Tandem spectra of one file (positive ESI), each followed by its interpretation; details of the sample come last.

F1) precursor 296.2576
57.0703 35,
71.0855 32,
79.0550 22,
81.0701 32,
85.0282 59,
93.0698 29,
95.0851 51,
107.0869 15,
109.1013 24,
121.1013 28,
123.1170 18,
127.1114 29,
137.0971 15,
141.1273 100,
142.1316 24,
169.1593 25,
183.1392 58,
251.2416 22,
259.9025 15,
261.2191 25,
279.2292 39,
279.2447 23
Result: Ion formula C18H34NO2+; adduct and structure open. Eluted at 9.6 min.
Assigned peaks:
57.0703 = C4H9+
71.0855 = C5H11+
79.0550 = C6H7+
81.0701 = C6H9+
85.0282 = C4H5O2+
93.0698 = C7H9+
95.0851 = C7H11+
109.1013 = C8H13+
121.1013 = C9H13+
123.1170 = C9H15+
127.1114 = C8H15O+
141.1273 = C9H17O+
169.1593 = C11H21O+

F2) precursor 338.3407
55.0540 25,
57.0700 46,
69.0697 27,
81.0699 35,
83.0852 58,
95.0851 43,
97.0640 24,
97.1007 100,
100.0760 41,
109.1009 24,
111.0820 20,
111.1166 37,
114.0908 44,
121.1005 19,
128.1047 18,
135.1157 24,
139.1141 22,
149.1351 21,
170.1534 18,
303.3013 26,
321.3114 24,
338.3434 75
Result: Ion formula C22H44NO+; adduct and structure open. Eluted at 10.5 min.
Assigned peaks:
55.0540 = C4H7+
57.0700 = C4H9+
69.0697 = C5H9+
81.0699 = C6H9+
83.0852 = C6H11+
95.0851 = C7H11+
97.0640 = C6H9O+
97.1007 = C7H13+
100.0760 = C5H10NO+
109.1009 = C8H13+
111.1166 = C8H15+
114.0908 = C6H12NO+
121.1005 = C9H13+
170.1534 = C10H20NO+
338.3434 = C22H44NO+ precursor

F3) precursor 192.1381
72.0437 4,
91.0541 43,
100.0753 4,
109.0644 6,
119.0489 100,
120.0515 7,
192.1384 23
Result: C12H17NO, seen as [M+H]+. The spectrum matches DEET, CCN(CC)C(=O)c1cccc(C)c1 (MSI level 2). Belongs to Benzene and substituted derivatives. Eluted at 8.0 min.
Assigned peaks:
72.0437 = C3H6NO+
91.0541 = C7H7+ (*c1cccc(C)c1)
100.0753 = C5H10NO+ (*C(=O)N(CC)CC)
109.0644 = C7H9O+ (loss of C5H9N)
119.0489 = C8H7O+ (*C(=O)c1cccc(C)c1)
192.1384 = C12H18NO+ precursor

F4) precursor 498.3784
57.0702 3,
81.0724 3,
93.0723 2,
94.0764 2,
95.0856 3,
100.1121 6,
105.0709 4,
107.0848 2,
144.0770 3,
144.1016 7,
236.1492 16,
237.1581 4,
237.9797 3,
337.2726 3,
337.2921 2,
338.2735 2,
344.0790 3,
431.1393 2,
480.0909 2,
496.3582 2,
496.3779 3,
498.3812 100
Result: [M+H]+ of LDGTS 18:2, C28H51NO6 (rule-based lipid annotation). The chain is known only by its carbons and double bonds. Eluted at 9.2 min.
Assigned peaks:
57.0702 = C4H9+
95.0856 = C7H11+
100.1121 = C6H14N+
107.0848 = C8H11+
144.1016 = C7H14NO2+
236.1492 = C10H22NO5+
337.2726 = C21H37O3+
498.3812 = C28H52NO6+ precursor

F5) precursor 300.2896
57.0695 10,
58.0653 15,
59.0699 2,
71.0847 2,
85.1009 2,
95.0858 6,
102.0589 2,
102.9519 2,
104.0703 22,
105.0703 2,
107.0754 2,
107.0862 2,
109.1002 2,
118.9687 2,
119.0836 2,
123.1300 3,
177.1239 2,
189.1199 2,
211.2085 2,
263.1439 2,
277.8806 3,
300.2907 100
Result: Ion formula C18H38NO2+; adduct and structure open. Class: Carboxylic acids and derivatives. Eluted at 9.2 min.
Assigned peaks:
57.0695 = C4H9+
58.0653 = C3H8N+
71.0847 = C5H11+
85.1009 = C6H13+
95.0858 = C7H11+
104.0703 = C4H10NO2+
105.0703 = C8H9+
107.0862 = C8H11+
109.1002 = C8H13+
300.2907 = C18H38NO2+ precursor

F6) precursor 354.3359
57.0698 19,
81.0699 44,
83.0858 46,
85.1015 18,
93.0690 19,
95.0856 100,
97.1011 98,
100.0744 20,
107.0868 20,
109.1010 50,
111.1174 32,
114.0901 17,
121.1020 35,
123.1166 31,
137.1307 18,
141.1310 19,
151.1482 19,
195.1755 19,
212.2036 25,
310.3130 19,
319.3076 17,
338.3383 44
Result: Ion formula C22H44NO2+; adduct and structure open. Eluted at 10.7 min.
Assigned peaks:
57.0698 = C4H9+
81.0699 = C6H9+
83.0858 = C6H11+
85.1015 = C6H13+
93.0690 = C7H9+
95.0856 = C7H11+
97.1011 = C7H13+
109.1010 = C8H13+
111.1174 = C8H15+
121.1020 = C9H13+
123.1166 = C9H15+
151.1482 = C11H19+

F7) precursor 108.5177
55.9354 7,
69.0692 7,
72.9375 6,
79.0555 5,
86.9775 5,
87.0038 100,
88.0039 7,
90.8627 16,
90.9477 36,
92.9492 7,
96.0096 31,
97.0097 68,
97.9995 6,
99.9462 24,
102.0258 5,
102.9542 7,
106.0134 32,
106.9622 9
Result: No confident match or formula. Eluted at 9.7 min.

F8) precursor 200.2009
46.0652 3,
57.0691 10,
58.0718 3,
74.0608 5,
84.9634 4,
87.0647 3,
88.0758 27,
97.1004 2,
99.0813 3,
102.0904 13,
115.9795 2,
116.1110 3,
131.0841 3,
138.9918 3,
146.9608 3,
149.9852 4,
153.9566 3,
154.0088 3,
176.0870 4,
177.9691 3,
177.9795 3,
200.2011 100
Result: Likely formula C12H25NO ([M+H]+, ion C12H26NO+). Eluted at 9.3 min.
Structure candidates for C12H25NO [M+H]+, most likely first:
Dodecanamide, CCCCCCCCCCCC(N)=O: 0.48
other: 0.52
Assigned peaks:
46.0652 = C2H8N+
57.0691 = C4H9+
74.0608 = C3H8NO+
88.0758 = C4H10NO+
97.1004 = C7H13+
99.0813 = C6H11O+
102.0904 = C5H12NO+ (loss of C7H14)
200.2011 = C12H26NO+ precursor

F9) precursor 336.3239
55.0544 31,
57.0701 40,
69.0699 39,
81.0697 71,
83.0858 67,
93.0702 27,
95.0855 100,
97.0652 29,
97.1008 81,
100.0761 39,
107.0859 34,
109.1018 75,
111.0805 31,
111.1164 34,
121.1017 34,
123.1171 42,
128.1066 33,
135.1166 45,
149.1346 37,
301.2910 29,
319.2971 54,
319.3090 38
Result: Likely formula C22H41NO ([M+H]+, ion C22H42NO+). Eluted at 11.2 min.
Assigned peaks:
55.0544 = C4H7+
57.0701 = C4H9+
69.0699 = C5H9+
81.0697 = C6H9+
83.0858 = C6H11+
93.0702 = C7H9+
95.0855 = C7H11+
97.0652 = C6H9O+
97.1008 = C7H13+
100.0761 = C5H10NO+
107.0859 = C8H11+
109.1018 = C8H13+
111.0805 = C7H11O+
111.1164 = C8H15+
121.1017 = C9H13+
123.1171 = C9H15+
128.1066 = C7H14NO+
135.1166 = C10H15+

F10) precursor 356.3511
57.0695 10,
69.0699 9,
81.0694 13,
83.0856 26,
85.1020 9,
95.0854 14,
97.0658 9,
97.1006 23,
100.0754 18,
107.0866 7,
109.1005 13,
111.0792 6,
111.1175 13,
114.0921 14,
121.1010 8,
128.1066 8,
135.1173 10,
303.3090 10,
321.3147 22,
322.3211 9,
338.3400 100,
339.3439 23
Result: Ion formula C22H46NO2+; adduct and structure open. Class: Fatty Acyls. Eluted at 10.5 min.
Assigned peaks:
57.0695 = C4H9+
69.0699 = C5H9+
81.0694 = C6H9+
83.0856 = C6H11+
85.1020 = C6H13+
95.0854 = C7H11+
97.1006 = C7H13+
100.0754 = C5H10NO+
109.1005 = C8H13+
111.1175 = C8H15+
114.0921 = C6H12NO+
121.1010 = C9H13+
128.1066 = C7H14NO+
135.1173 = C10H15+
321.3147 = C22H41O+ (loss of H2O + NH3)
338.3400 = C22H44NO+ (loss of H2O)

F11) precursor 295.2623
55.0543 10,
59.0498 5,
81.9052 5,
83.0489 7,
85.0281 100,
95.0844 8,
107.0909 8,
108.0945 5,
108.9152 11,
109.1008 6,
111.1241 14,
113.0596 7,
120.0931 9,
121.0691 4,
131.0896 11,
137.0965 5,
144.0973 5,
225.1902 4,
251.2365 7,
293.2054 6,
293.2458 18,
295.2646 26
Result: Ion formula C19H35O2+; adduct and structure open. Eluted at 12.3 min.
Assigned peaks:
55.0543 = C4H7+
59.0498 = C3H7O+
83.0489 = C5H7O+
85.0281 = C4H5O2+
109.1008 = C8H13+
113.0596 = C6H9O2+
137.0965 = C9H13O+
251.2365 = C17H31O+ (loss of C2H4O)
295.2646 = C19H35O2+ precursor

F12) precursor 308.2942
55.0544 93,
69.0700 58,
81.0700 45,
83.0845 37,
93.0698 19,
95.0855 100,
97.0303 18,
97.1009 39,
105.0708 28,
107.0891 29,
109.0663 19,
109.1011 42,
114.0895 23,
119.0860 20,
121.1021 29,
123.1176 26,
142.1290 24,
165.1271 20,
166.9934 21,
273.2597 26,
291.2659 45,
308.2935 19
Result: Ion formula C20H38NO+; adduct and structure open. Eluted at 9.8 min.
Assigned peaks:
55.0544 = C4H7+
69.0700 = C5H9+
81.0700 = C6H9+
83.0845 = C6H11+
93.0698 = C7H9+
95.0855 = C7H11+
97.1009 = C7H13+
105.0708 = C8H9+
109.1011 = C8H13+
119.0860 = C9H11+
121.1021 = C9H13+
123.1176 = C9H15+
165.1271 = C11H17O+
308.2935 = C20H38NO+ precursor

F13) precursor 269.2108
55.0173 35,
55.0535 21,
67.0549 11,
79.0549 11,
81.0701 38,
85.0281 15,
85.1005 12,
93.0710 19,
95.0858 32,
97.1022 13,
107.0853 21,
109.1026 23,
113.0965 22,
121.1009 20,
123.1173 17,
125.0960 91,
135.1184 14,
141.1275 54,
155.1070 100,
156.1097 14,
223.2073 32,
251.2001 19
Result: Ion formula C16H29O3+; adduct and structure open. Eluted at 9.4 min.
Assigned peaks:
55.0173 = C3H3O+
55.0535 = C4H7+
67.0549 = C5H7+
79.0549 = C6H7+
81.0701 = C6H9+
85.0281 = C4H5O2+
85.1005 = C6H13+
95.0858 = C7H11+
107.0853 = C8H11+
113.0965 = C7H13O+
121.1009 = C9H13+
123.1173 = C9H15+
125.0960 = C8H13O+
141.1275 = C9H17O+
155.1070 = C9H15O2+
251.2001 = C16H27O2+ (loss of H2O)

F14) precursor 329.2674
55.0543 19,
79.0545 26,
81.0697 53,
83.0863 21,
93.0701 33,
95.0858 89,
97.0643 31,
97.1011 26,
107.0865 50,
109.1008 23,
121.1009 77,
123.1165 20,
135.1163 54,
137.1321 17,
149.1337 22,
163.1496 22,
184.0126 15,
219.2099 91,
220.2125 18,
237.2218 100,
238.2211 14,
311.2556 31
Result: Likely formula C19H36O4 ([M+H]+, ion C19H37O4+). Class: Glycerolipids. Eluted at 9.4 min.
Assigned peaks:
55.0543 = C4H7+
79.0545 = C6H7+
81.0697 = C6H9+
83.0863 = C6H11+
93.0701 = C7H9+
95.0858 = C7H11+
97.0643 = C6H9O+
97.1011 = C7H13+
109.1008 = C8H13+
121.1009 = C9H13+
123.1165 = C9H15+
135.1163 = C10H15+
137.1321 = C10H17+
219.2099 = C16H27+
237.2218 = C16H29O+ (loss of C3H8O3)

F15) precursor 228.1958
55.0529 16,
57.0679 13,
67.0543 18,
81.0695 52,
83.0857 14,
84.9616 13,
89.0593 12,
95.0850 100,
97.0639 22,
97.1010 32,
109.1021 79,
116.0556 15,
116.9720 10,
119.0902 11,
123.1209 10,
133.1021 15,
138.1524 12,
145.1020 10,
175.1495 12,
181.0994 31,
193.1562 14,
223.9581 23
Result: Ion formula C13H26NO2+; adduct and structure open. Eluted at 10.4 min.
Assigned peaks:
67.0543 = C5H7+
81.0695 = C6H9+
83.0857 = C6H11+
95.0850 = C7H11+
97.0639 = C6H9O+
97.1010 = C7H13+
109.1021 = C8H13+
133.1021 = C10H13+ (loss of C3H13NO2)

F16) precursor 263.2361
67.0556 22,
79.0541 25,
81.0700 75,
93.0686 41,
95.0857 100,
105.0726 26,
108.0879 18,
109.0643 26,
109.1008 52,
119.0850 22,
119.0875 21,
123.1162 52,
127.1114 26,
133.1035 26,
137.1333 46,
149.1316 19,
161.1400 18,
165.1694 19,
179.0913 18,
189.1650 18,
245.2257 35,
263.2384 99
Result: Ion formula C18H31O+; adduct and structure open. Eluted at 10.3 min.
Assigned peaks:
79.0541 = C6H7+
81.0700 = C6H9+
95.0857 = C7H11+
109.0643 = C7H9O+
109.1008 = C8H13+
119.0850 = C9H11+
123.1162 = C9H15+
127.1114 = C8H15O+
137.1333 = C10H17+
149.1316 = C11H17+
245.2257 = C18H29+ (loss of H2O)
263.2384 = C18H31O+ precursor

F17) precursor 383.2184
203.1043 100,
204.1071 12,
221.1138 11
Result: Ion formula C22H32NaO4+; adduct and structure open. Eluted at 8.0 min.
Assigned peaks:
203.1043 = C11H16NaO2+
221.1138 = C11H18NaO3+

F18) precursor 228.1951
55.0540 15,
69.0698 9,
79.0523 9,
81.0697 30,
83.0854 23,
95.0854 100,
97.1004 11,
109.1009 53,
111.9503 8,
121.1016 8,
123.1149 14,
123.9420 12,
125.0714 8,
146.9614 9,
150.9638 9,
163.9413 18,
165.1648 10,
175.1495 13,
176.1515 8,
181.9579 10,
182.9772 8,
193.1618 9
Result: Ion formula C13H26NO2+; adduct and structure open. Eluted at 8.5 min.
Assigned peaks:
55.0540 = C4H7+
69.0698 = C5H9+
81.0697 = C6H9+
83.0854 = C6H11+
95.0854 = C7H11+
97.1004 = C7H13+
109.1009 = C8H13+
121.1016 = C9H13+

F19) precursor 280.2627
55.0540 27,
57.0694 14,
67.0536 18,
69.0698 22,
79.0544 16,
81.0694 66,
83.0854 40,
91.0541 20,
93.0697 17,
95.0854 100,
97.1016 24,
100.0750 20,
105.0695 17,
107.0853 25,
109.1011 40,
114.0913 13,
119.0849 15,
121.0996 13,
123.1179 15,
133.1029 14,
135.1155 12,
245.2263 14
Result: Ion formula C18H34NO+; adduct and structure open. Class: Fatty Acyls. Eluted at 9.4 min.
Assigned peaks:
55.0540 = C4H7+
57.0694 = C4H9+
67.0536 = C5H7+
69.0698 = C5H9+
79.0544 = C6H7+
81.0694 = C6H9+
83.0854 = C6H11+
91.0541 = C7H7+
93.0697 = C7H9+
95.0854 = C7H11+
97.1016 = C7H13+
100.0750 = C5H10NO+
105.0695 = C8H9+
107.0853 = C8H11+
109.1011 = C8H13+
114.0913 = C6H12NO+
119.0849 = C9H11+
245.2263 = C18H29+ (loss of H2O + NH3)

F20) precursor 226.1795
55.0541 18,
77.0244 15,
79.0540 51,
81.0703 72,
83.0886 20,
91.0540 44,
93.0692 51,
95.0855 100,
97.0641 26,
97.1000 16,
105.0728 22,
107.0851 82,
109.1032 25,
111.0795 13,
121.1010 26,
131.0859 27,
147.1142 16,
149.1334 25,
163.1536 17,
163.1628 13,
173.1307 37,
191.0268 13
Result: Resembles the [M+H-H2O]+ spectrum of Brassylic acid (O=C(O)CCCCCCCCCCCC(=O)O, m/z 227.1642); the precursor differs by +HN -O. Ion formula C13H24NO2+. Suggests O replaced by NH (such as acid to amide). The link is tentative. Eluted at 11.0 min.
Assigned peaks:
79.0540 = C6H7+
81.0703 = C6H9+
91.0540 = C7H7+
93.0692 = C7H9+
95.0855 = C7H11+
97.0641 = C6H9O+
107.0851 = C8H11+
111.0795 = C7H11O+
121.1010 = C9H13+
131.0859 = C10H11+ (loss of C3H13NO2)
149.1334 = C11H17+ (loss of C2H7NO2)

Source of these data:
Source: Dictyotales
Mass spectrometer: UHPLC-ESI-MS qTof
Preparation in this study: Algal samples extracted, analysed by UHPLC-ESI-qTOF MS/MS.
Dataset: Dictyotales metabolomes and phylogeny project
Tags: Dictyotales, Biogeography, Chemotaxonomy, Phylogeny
